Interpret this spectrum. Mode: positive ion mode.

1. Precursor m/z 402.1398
major	321.0979 [C16H17O7+], 349.0926 [C17H17O8+], 367.1035 [C17H19O9+], 385.1118
moderate	98.0605, 148.1121, 174.1278 [C12H16N+], 202.1232 [C13H16NO+], 213.0917 [C14H13O2+], 246.1490 [C15H20NO2+], 247.0961, 257.0806, 259.0965 [C15H15O4+], 275.0923 [C15H15O5+], 293.1035 [C15H17O6+], 303.0873 [C16H15O6+], 303.1234, 331.0817 [C17H15O7+], 331.1185, 339.1091 [C16H19O8+], 349.1301, 367.1408
The ion is C17H24NO10+. Eluted at 136 s.

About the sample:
Source given for the study: environmental samples
Instrument: Q Exactive
Preparation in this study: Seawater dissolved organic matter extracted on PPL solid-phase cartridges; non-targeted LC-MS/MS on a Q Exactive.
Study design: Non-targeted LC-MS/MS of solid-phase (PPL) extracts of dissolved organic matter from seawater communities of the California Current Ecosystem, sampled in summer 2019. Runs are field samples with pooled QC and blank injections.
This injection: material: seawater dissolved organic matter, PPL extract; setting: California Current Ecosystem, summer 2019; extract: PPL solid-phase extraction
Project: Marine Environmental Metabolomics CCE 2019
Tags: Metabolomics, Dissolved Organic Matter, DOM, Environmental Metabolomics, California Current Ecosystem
